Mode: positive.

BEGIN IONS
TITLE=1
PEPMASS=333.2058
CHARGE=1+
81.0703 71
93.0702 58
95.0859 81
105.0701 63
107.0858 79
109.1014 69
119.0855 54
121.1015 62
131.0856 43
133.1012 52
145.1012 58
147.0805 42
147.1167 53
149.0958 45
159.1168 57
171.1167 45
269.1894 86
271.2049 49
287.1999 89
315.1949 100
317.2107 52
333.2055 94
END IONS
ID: Ion formula C20H29O4+; adduct and structure open. tR 4.6 min.
Peak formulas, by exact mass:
- 333.2055 = precursor
- 315.1949 = C20H27O3+ loss of H2O
- 287.1999 = C19H27O2+ loss of CH2O2
- 271.2049 = C19H27O+ loss of CH2O3
- 269.1894 = C19H25O+ loss of CH2O2 + H2O
- 171.1167 = C13H15+
- 149.0958 = C10H13O+
- 147.0805 = C10H11O+
- 119.0855 = C9H11+
- 109.1014 = C8H13+
- 107.0858 = C8H11+
- 105.0701 = C8H9+
- 95.0859 = C7H11+
- 93.0702 = C7H9+
- 81.0703 = C6H9+

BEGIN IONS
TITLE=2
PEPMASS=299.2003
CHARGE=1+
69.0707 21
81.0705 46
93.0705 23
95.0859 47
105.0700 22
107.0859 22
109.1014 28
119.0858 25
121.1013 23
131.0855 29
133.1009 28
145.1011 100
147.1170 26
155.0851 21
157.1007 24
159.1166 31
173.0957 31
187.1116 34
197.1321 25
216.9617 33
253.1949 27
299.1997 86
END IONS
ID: Ion formula C20H27O2+; adduct and structure open. tR 4.8 min.
Possible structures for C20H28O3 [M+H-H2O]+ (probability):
- CC(C)(O)c1ccc2c(c1)CCC1C(C)(C(=O)O)CCCC21C: 0.14
- Cafestol, CC12CCc3occc3C1CCC13CC(CCC12)C(O)(CO)C3: 0.05
- something else: 0.81
Peak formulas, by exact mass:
- 299.1997 = precursor
- 253.1949 = C19H25+ loss of CH2O2
- 197.1321 = C15H17+
- 187.1116 = C13H15O+
- 173.0957 = C12H13O+
- 157.1007 = C12H13+
- 155.0851 = C12H11+
- 119.0858 = C9H11+
- 109.1014 = C8H13+
- 107.0859 = C8H11+
- 105.0700 = C8H9+
- 95.0859 = C7H11+
- 93.0705 = C7H9+
- 81.0705 = C6H9+
- 69.0707 = C5H9+

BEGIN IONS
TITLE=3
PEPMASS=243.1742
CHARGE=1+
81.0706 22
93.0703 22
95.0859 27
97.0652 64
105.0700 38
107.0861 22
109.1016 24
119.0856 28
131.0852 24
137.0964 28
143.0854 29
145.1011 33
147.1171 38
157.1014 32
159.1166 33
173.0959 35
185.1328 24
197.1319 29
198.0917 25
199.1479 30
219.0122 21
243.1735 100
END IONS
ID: Ion formula C17H23O+; adduct and structure open. tR 4.9 min.
Peak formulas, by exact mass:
- 243.1735 = precursor
- 199.1479 = C15H19+ loss of C2H4O
- 197.1319 = C15H17+ loss of C2H6O
- 185.1328 = C14H17+ loss of C3H6O
- 173.0959 = C12H13O+ loss of C5H10
- 157.1014 = C12H13+ loss of C5H10O
- 143.0854 = C11H11+
- 137.0964 = C9H13O+
- 119.0856 = C9H11+
- 109.1016 = C8H13+
- 107.0861 = C8H11+
- 105.0700 = C8H9+
- 97.0652 = C6H9O+
- 95.0859 = C7H11+
- 93.0703 = C7H9+
- 81.0706 = C6H9+

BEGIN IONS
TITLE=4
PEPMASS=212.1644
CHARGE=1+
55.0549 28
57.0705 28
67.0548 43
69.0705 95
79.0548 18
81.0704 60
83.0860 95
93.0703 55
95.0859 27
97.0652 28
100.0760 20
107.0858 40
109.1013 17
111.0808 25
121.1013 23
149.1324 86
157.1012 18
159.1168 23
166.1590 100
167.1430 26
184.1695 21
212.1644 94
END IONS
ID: Ion formula C12H22NO2+; adduct and structure open. tR 4.8 min.
Possible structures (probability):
- azacyclotridecane-2,13-dione, O=C1CCCCCCCCCCC(=O)N1 as [M+H]+: 0.16
- 12-amino-12-oxododecanoic acid, NC(=O)CCCCCCCCCCC(=O)O as [M+H-H2O]+ (in silico): 0.09
- something else: 0.75
Peak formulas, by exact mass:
- 212.1644 = precursor
- 184.1695 = C11H22NO+ loss of CO
- 167.1430 = C11H19O+ loss of CH3NO
- 166.1590 = C11H20N+ loss of CH2O2
- 149.1324 = C11H17+ loss of CH5NO2
- 111.0808 = C7H11O+
- 109.1013 = C8H13+
- 107.0858 = C8H11+
- 100.0760 = C5H10NO+
- 97.0652 = C6H9O+
- 95.0859 = C7H11+
- 93.0703 = C7H9+
- 83.0860 = C6H11+
- 81.0704 = C6H9+
- 79.0548 = C6H7+
- 69.0705 = C5H9+
- 67.0548 = C5H7+
- 57.0705 = C4H9+
- 55.0549 = C4H7+

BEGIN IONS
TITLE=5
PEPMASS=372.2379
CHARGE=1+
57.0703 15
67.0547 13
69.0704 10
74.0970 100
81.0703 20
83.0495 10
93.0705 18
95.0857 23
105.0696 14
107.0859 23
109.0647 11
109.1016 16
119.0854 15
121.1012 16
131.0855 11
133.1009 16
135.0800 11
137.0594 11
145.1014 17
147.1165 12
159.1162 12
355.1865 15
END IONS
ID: Ion formula C19H34NO6+; adduct and structure open. tR 4.8 min.
Peak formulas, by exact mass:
- 137.0594 = C8H9O2+
- 135.0800 = C9H11O+
- 119.0854 = C9H11+
- 109.1016 = C8H13+
- 109.0647 = C7H9O+
- 107.0859 = C8H11+
- 105.0696 = C8H9+
- 95.0857 = C7H11+
- 93.0705 = C7H9+
- 83.0495 = C5H7O+
- 81.0703 = C6H9+
- 69.0704 = C5H9+
- 67.0547 = C5H7+
- 57.0703 = C4H9+

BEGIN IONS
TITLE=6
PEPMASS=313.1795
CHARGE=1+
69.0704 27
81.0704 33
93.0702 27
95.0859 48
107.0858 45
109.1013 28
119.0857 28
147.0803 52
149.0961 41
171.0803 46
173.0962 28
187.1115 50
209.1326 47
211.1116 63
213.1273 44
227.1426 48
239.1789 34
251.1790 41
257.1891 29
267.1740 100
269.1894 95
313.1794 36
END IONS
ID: Ion formula C20H25O3+; adduct and structure open. tR 4.9 min.
Peak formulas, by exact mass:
- 313.1794 = precursor
- 269.1894 = C19H25O+ loss of CO2
- 267.1740 = C19H23O+ loss of CH2O2
- 251.1790 = C19H23+ loss of CH2O3
- 239.1789 = C18H23+ loss of C2H2O3
- 227.1426 = C16H19O+ loss of C4H6O2
- 213.1273 = C15H17O+
- 211.1116 = C15H15O+
- 209.1326 = C16H17+
- 187.1115 = C13H15O+
- 173.0962 = C12H13O+
- 171.0803 = C12H11O+
- 149.0961 = C10H13O+
- 147.0803 = C10H11O+
- 119.0857 = C9H11+
- 109.1013 = C8H13+
- 107.0858 = C8H11+
- 95.0859 = C7H11+
- 93.0702 = C7H9+
- 81.0704 = C6H9+
- 69.0704 = C5H9+

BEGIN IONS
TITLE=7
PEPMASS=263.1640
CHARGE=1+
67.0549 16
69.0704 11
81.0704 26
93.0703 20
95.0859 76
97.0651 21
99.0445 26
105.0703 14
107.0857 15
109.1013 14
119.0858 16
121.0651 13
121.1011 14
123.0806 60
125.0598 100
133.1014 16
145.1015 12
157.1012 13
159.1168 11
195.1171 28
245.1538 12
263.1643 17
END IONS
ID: Ion formula C16H23O3+; adduct and structure open. tR 4.6 min.
Peak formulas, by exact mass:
- 263.1643 = precursor
- 245.1538 = C16H21O2+ loss of H2O
- 195.1171 = C15H15+ loss of CH8O3
- 157.1012 = C12H13+
- 125.0598 = C7H9O2+
- 123.0806 = C8H11O+
- 121.0651 = C8H9O+
- 119.0858 = C9H11+
- 109.1013 = C8H13+
- 107.0857 = C8H11+
- 105.0703 = C8H9+
- 99.0445 = C5H7O2+
- 97.0651 = C6H9O+
- 95.0859 = C7H11+
- 93.0703 = C7H9+
- 81.0704 = C6H9+
- 69.0704 = C5H9+
- 67.0549 = C5H7+

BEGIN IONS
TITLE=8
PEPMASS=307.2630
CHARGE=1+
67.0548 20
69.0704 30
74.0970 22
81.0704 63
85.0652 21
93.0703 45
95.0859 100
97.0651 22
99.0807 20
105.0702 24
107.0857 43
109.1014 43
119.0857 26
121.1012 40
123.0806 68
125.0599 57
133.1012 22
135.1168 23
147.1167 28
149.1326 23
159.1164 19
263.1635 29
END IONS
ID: Ion formula C20H35O2+; adduct and structure open. tR 4.8 min.
Peak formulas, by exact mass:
- 149.1326 = C11H17+
- 125.0599 = C7H9O2+
- 123.0806 = C8H11O+
- 119.0857 = C9H11+
- 109.1014 = C8H13+
- 107.0857 = C8H11+
- 105.0702 = C8H9+
- 99.0807 = C6H11O+
- 97.0651 = C6H9O+
- 95.0859 = C7H11+
- 93.0703 = C7H9+
- 85.0652 = C5H9O+
- 81.0704 = C6H9+
- 69.0704 = C5H9+
- 67.0548 = C5H7+

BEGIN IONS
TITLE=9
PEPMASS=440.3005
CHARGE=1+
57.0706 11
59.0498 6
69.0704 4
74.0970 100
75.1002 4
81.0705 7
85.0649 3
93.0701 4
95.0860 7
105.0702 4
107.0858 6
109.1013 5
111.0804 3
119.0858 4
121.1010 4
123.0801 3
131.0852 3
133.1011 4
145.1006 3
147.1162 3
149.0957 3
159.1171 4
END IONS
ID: Ion formula C24H42NO6+; adduct and structure open. tR 4.9 min.
Peak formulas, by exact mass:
- 119.0858 = C9H11+
- 109.1013 = C8H13+
- 107.0858 = C8H11+
- 105.0702 = C8H9+
- 95.0860 = C7H11+
- 93.0701 = C7H9+
- 81.0705 = C6H9+
- 69.0704 = C5H9+
- 59.0498 = C3H7O+
- 57.0706 = C4H9+

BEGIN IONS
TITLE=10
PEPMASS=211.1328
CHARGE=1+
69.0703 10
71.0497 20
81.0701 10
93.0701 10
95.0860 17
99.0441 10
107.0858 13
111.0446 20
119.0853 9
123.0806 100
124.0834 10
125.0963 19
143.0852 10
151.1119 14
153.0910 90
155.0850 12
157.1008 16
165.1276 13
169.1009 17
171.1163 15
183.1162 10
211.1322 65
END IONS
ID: Ion formula C12H19O3+; adduct and structure open. tR 4.7 min.
Peak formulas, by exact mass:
- 211.1322 = precursor
- 165.1276 = C11H17O+ loss of CH2O2
- 157.1008 = C12H13+ loss of 3 H2O
- 153.0910 = C9H13O2+ loss of C3H6O
- 151.1119 = C10H15O+ loss of C2H4O2
- 143.0852 = C11H11+ loss of CH8O3
- 125.0963 = C8H13O+ loss of C4H6O2
- 123.0806 = C8H11O+ loss of C4H8O2
- 119.0853 = C9H11+ loss of C3H8O3
- 111.0446 = C6H7O2+
- 107.0858 = C8H11+
- 99.0441 = C5H7O2+
- 95.0860 = C7H11+
- 93.0701 = C7H9+
- 81.0701 = C6H9+
- 71.0497 = C4H7O+
- 69.0703 = C5H9+

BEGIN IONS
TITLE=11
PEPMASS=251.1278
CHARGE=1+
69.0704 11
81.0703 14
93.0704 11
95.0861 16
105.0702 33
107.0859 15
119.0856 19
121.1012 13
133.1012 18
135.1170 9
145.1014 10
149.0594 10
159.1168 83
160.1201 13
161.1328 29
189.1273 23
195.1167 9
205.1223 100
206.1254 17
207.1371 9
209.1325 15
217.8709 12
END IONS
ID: Likely formula C14H18O4 ([M+H]+, ion C14H19O4+). tR 4.7 min.
Peak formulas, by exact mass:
- 205.1223 = C13H17O2+ loss of CH2O2
- 189.1273 = C13H17O+ loss of CH2O3
- 161.1328 = C12H17+ loss of C2H2O4
- 149.0594 = C9H9O2+
- 119.0856 = C9H11+
- 107.0859 = C8H11+
- 105.0702 = C8H9+
- 95.0861 = C7H11+
- 93.0704 = C7H9+
- 81.0703 = C6H9+
- 69.0704 = C5H9+

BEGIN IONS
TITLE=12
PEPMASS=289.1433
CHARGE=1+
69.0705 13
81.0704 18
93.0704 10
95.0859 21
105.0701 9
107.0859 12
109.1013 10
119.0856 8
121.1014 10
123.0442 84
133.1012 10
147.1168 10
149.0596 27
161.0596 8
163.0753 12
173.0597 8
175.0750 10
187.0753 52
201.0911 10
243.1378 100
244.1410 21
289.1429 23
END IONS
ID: Likely formula C17H20O4 ([M+H]+, ion C17H21O4+). tR 4.8 min.
Peak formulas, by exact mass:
- 289.1429 = precursor
- 243.1378 = C16H19O2+ loss of CH2O2
- 201.0911 = C13H13O2+ loss of C4H8O2
- 187.0753 = C12H11O2+
- 175.0750 = C11H11O2+
- 173.0597 = C11H9O2+
- 163.0753 = C10H11O2+
- 161.0596 = C10H9O2+
- 149.0596 = C9H9O2+
- 123.0442 = C7H7O2+
- 119.0856 = C9H11+
- 109.1013 = C8H13+
- 107.0859 = C8H11+
- 105.0701 = C8H9+
- 95.0859 = C7H11+
- 93.0704 = C7H9+
- 81.0704 = C6H9+
- 69.0705 = C5H9+

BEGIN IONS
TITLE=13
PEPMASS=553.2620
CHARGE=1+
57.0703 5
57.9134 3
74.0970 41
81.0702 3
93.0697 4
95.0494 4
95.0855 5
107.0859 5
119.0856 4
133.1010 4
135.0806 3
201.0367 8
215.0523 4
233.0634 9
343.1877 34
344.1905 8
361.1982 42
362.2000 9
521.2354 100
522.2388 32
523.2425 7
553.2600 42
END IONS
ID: Not annotated. tR 4.8 min.

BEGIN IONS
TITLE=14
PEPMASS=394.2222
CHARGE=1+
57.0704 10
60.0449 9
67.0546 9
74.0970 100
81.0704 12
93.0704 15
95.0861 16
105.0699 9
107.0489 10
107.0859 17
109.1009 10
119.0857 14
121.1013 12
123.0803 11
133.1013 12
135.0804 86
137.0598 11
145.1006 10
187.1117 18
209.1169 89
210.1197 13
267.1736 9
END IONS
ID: Ion formula C21H32NO6+; adduct and structure open. tR 4.9 min.
Peak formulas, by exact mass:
- 267.1736 = C19H23O+
- 209.1169 = C12H17O3+
- 187.1117 = C13H15O+
- 137.0598 = C8H9O2+
- 135.0804 = C9H11O+
- 123.0803 = C8H11O+
- 119.0857 = C9H11+
- 109.1009 = C8H13+
- 107.0859 = C8H11+
- 107.0489 = C7H7O+
- 105.0699 = C8H9+
- 95.0861 = C7H11+
- 93.0704 = C7H9+
- 81.0704 = C6H9+
- 67.0546 = C5H7+
- 57.0704 = C4H9+

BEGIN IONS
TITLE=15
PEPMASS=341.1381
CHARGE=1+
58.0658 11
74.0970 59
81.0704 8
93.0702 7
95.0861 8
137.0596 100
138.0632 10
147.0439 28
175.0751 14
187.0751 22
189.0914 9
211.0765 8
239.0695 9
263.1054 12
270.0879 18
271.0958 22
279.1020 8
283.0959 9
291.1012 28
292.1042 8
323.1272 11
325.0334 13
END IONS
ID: Ion formula C20H21O5+; adduct and structure open. tR 4.6 min.
Peak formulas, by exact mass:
- 323.1272 = C20H19O4+ loss of H2O
- 291.1012 = C19H15O3+ loss of CH6O2
- 283.0959 = C17H15O4+ loss of C3H6O
- 279.1020 = C18H15O3+ loss of C2H6O2
- 271.0958 = C16H15O4+ loss of C4H6O
- 211.0765 = C14H11O2+
- 189.0914 = C12H13O2+
- 187.0751 = C12H11O2+
- 175.0751 = C11H11O2+
- 147.0439 = C9H7O2+
- 137.0596 = C8H9O2+
- 95.0861 = C7H11+
- 93.0702 = C7H9+
- 81.0704 = C6H9+

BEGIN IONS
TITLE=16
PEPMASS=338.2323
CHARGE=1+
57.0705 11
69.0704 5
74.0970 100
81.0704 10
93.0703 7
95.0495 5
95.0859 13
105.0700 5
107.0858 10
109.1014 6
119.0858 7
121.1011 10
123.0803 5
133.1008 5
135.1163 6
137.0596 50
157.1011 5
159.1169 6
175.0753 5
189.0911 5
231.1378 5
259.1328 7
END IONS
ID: Ion formula C19H32NO4+; adduct and structure open. tR 4.6 min.
Peak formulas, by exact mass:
- 175.0753 = C11H11O2+
- 157.1011 = C12H13+
- 137.0596 = C8H9O2+
- 123.0803 = C8H11O+
- 119.0858 = C9H11+
- 109.1014 = C8H13+
- 107.0858 = C8H11+
- 105.0700 = C8H9+
- 95.0859 = C7H11+
- 95.0495 = C6H7O+
- 93.0703 = C7H9+
- 81.0704 = C6H9+
- 69.0704 = C5H9+
- 57.0705 = C4H9+

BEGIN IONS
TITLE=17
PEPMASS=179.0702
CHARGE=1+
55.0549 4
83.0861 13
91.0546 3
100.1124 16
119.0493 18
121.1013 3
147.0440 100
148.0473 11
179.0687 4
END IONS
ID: Ion formula C10H11O3+; adduct and structure open. tR 4.6 min.
Peak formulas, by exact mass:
- 179.0687 = precursor
- 147.0440 = C9H7O2+ loss of CH4O
- 119.0493 = C8H7O+ loss of C2H4O2

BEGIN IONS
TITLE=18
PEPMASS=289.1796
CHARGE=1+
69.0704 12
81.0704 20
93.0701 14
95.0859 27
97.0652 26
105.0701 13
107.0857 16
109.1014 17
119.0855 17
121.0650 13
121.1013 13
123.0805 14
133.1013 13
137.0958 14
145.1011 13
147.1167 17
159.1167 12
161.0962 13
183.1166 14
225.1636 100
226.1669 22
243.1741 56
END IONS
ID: Likely formula C18H24O3 ([M+H]+, ion C18H25O3+). tR 4.9 min.
Peak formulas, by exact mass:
- 243.1741 = C17H23O+ loss of CH2O2
- 225.1636 = C17H21+ loss of CH2O2 + H2O
- 183.1166 = C14H15+
- 161.0962 = C11H13O+
- 137.0958 = C9H13O+
- 123.0805 = C8H11O+
- 121.0650 = C8H9O+
- 119.0855 = C9H11+
- 109.1014 = C8H13+
- 107.0857 = C8H11+
- 105.0701 = C8H9+
- 97.0652 = C6H9O+
- 95.0859 = C7H11+
- 93.0701 = C7H9+
- 81.0704 = C6H9+
- 69.0704 = C5H9+

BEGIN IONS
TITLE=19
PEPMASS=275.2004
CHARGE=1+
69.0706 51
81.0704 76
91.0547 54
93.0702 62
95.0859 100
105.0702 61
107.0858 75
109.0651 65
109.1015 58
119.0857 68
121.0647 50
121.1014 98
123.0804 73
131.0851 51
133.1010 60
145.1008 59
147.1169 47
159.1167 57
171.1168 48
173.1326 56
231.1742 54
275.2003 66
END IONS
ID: Ion formula C18H27O2+; adduct and structure open. tR 4.8 min.
Peak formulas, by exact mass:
- 275.2003 = precursor
- 231.1742 = C16H23O+ loss of C2H4O
- 173.1326 = C13H17+
- 171.1168 = C13H15+
- 123.0804 = C8H11O+
- 121.0647 = C8H9O+
- 119.0857 = C9H11+
- 109.1015 = C8H13+
- 109.0651 = C7H9O+
- 107.0858 = C8H11+
- 105.0702 = C8H9+
- 95.0859 = C7H11+
- 93.0702 = C7H9+
- 91.0547 = C7H7+
- 81.0704 = C6H9+
- 69.0706 = C5H9+

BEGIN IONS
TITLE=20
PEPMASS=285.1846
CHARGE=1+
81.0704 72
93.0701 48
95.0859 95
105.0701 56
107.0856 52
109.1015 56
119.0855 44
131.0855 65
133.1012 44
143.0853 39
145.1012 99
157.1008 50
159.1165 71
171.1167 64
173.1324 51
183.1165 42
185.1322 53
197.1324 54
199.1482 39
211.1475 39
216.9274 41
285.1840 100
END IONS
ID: Ion formula C19H25O2+; adduct and structure open. tR 4.7 min.
Peak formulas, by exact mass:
- 285.1840 = precursor
- 211.1475 = C16H19+ loss of C3H6O2
- 199.1482 = C15H19+ loss of C4H6O2
- 197.1324 = C15H17+ loss of C4H8O2
- 185.1322 = C14H17+
- 183.1165 = C14H15+
- 173.1324 = C13H17+
- 171.1167 = C13H15+
- 157.1008 = C12H13+
- 143.0853 = C11H11+
- 119.0855 = C9H11+
- 109.1015 = C8H13+
- 107.0856 = C8H11+
- 105.0701 = C8H9+
- 95.0859 = C7H11+
- 93.0701 = C7H9+
- 81.0704 = C6H9+

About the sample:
Source given for the study: environmental samples
Acquired on: Q Exactive HF
Preparation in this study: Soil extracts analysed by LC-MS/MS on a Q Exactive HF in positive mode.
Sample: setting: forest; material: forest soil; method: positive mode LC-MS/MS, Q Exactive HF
Study: Tuebingen Forest Soil Meta-Metabolome
Repository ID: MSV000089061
